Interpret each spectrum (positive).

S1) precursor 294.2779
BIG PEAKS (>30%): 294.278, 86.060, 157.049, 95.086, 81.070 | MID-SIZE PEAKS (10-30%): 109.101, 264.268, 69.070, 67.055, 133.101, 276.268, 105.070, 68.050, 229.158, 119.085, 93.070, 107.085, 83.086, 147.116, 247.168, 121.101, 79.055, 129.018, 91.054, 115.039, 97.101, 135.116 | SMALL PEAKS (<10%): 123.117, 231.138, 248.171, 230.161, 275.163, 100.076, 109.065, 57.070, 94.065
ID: Ion formula C19H36NO+; adduct and structure open. (p = 0.97). It comes off at 501 s.

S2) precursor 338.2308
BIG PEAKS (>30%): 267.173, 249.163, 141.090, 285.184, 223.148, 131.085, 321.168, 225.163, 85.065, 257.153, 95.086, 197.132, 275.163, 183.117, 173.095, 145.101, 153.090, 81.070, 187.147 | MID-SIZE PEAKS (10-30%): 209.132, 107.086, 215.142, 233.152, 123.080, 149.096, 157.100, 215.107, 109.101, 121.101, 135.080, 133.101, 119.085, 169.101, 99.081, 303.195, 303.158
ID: Ion C19H32NO4+, likely [M+NH4]+ of C19H28O4; structure open. (p = 0.92). It comes off at 503 s.
Possible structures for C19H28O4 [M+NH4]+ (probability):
Monacolin J, CC1C=C2C=CC(C)C(CCC3CC(O)CC(=O)O3)C2C(O)C1 0.08
CC12CCC(O)CC1=CC(O)C1C2CCC2(C)C(=O)CC(O)C12 0.07
CC12CC(O)C3C(C(O)C=C4CC(O)CCC43C)C1CCC2=O 0.06
something else 0.79

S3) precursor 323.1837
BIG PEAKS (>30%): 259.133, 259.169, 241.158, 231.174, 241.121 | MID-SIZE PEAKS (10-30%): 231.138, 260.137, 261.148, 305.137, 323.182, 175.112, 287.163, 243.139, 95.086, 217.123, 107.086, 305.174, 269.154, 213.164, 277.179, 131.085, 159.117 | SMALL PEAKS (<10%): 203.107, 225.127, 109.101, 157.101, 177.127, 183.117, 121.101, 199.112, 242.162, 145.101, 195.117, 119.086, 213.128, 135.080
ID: Ion C18H27O5+, likely [M+H]+ of C18H26O5; structure open. (p = 0.93). It comes off at 499 s.

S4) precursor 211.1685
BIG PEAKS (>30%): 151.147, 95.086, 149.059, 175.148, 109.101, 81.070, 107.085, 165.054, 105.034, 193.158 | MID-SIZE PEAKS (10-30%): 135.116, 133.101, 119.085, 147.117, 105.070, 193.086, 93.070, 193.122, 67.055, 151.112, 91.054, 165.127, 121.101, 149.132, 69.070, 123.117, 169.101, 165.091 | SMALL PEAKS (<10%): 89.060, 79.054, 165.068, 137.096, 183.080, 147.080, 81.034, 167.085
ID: Ion C13H23O2+, likely [M+H]+ of C13H22O2; structure open. (p = 0.93). It comes off at 492 s.

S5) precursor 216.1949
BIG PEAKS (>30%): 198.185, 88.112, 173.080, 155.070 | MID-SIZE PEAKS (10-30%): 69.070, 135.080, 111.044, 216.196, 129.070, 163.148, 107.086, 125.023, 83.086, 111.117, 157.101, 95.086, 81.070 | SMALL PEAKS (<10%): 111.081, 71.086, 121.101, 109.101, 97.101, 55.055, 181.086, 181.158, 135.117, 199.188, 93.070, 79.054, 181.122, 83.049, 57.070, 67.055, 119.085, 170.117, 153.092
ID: Ion formula C12H26NO2+; adduct and structure open. (p = 0.99). It comes off at 495 s.

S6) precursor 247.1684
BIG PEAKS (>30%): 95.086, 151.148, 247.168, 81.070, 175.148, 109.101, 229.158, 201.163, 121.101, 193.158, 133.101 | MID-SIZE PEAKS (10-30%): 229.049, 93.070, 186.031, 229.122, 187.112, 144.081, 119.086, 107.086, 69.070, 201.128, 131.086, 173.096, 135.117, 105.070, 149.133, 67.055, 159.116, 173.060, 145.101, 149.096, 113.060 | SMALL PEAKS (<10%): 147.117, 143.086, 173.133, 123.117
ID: Ion formula C16H23O2+; adduct and structure open. (p = 0.99). It comes off at 494 s.

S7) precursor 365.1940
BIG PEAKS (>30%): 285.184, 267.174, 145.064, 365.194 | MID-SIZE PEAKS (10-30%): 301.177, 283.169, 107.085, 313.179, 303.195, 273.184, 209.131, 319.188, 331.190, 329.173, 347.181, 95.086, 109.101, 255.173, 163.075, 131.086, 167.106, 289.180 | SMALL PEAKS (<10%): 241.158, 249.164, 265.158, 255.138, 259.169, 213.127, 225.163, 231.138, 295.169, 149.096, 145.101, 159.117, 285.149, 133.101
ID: Ion C20H29O6+, likely [M+H]+ of C20H28O6; structure open. (p = 0.84). It comes off at 503 s.

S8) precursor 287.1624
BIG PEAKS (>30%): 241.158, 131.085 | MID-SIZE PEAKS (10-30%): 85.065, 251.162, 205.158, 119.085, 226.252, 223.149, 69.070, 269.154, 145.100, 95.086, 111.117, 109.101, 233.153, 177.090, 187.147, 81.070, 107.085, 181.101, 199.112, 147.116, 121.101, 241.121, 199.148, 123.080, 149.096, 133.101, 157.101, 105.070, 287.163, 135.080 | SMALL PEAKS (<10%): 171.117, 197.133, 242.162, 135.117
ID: Ion formula C18H23O3+; adduct and structure open. (p = 1.00). It comes off at 500 s.

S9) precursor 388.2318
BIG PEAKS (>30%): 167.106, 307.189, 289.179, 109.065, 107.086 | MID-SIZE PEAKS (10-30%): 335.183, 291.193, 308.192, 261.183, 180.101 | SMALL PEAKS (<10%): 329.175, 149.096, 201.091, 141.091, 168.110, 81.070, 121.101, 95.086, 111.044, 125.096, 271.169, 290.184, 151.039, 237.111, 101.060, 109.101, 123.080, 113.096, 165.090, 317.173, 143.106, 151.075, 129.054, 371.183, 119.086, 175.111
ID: Ion C19H34NO7+, likely [M+NH4]+ of C19H30O7; structure open. (p = 0.91). It comes off at 493 s.

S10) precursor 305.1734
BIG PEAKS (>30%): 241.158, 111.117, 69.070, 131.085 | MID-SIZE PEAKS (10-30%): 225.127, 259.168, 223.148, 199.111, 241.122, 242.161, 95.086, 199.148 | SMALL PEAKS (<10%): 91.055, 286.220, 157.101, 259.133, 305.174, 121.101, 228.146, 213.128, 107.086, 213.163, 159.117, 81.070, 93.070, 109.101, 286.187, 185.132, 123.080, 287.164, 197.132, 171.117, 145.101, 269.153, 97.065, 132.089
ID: Ion formula C18H25O4+; adduct and structure open. (p = 0.99). It comes off at 500 s.

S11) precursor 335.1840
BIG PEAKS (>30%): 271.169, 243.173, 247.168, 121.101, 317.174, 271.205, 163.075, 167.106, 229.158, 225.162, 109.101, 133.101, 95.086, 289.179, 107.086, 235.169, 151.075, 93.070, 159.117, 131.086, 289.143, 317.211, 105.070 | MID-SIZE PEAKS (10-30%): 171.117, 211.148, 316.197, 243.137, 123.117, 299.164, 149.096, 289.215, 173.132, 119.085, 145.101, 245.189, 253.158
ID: Ion formula C19H27O5+; adduct and structure open. (p = 1.00). It comes off at 504 s.

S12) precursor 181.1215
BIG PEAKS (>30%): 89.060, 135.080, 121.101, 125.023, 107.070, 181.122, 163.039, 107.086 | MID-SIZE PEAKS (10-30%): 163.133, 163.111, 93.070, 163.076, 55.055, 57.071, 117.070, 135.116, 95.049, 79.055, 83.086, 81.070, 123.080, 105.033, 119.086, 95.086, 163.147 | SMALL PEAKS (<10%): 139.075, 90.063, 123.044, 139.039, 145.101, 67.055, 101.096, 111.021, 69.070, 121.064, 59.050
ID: Ion formula C11H17O2+; adduct and structure open. May be an in-source fragment. (p = 1.00). It comes off at 496 s.

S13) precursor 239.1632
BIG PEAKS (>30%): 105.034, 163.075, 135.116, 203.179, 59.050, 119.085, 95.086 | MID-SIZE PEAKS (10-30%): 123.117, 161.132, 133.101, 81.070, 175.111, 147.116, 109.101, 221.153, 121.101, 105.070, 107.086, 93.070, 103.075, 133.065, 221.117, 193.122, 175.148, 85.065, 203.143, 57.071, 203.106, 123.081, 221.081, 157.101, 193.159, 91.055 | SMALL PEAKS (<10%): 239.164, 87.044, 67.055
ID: Ion formula C14H23O3+; adduct and structure open. (p = 0.99). It comes off at 498 s.

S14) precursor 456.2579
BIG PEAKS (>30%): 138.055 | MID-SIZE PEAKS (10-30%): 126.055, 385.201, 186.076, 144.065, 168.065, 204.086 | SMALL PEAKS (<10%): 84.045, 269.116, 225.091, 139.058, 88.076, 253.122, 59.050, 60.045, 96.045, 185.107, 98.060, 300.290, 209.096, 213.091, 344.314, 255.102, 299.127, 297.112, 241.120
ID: Ion formula C23H38NO8+; adduct and structure open. Class: Organooxygen compounds. (p = 0.99). It comes off at 500 s.

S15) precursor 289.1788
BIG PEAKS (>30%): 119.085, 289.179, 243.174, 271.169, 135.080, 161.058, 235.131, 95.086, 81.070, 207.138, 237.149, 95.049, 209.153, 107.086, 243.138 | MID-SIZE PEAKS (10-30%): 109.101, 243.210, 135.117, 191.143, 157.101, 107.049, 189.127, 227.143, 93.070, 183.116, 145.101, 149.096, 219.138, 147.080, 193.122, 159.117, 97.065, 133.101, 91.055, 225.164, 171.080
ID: Ion formula C18H25O3+; adduct and structure open. (p = 0.99). It comes off at 493 s.

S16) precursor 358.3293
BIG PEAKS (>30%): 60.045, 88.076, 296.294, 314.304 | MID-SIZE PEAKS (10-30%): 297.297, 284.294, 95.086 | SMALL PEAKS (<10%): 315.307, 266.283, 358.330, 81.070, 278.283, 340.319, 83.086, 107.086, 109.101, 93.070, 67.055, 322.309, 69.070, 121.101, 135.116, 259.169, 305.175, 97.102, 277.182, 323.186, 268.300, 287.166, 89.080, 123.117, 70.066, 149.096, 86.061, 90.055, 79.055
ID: Ion formula C21H44NO3+; adduct and structure open. (p = 0.99). It comes off at 503 s.

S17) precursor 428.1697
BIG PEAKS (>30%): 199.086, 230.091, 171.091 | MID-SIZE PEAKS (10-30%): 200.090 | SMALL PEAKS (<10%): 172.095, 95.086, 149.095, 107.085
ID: Ion C24H22N5O3+, likely [M+H]+ of C24H21N5O3; structure open. Class: Diazanaphthalenes. (p = 0.96). It comes off at 504 s.

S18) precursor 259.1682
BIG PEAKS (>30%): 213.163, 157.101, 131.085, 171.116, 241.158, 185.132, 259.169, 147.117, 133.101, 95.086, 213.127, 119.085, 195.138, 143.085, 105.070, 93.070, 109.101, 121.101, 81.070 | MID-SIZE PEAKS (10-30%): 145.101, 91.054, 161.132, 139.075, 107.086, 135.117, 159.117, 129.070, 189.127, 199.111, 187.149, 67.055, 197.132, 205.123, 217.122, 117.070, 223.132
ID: Ion formula C17H23O2+; adduct and structure open. (p = 1.00). It comes off at 495 s.

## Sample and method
Listed for the study as a whole: Bacteria, Fungi
Instrument: Q Exactive Plus
Material: building material coupon swab
Setting: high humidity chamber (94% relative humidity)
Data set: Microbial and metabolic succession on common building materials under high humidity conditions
Tags: metabolomics, built environment
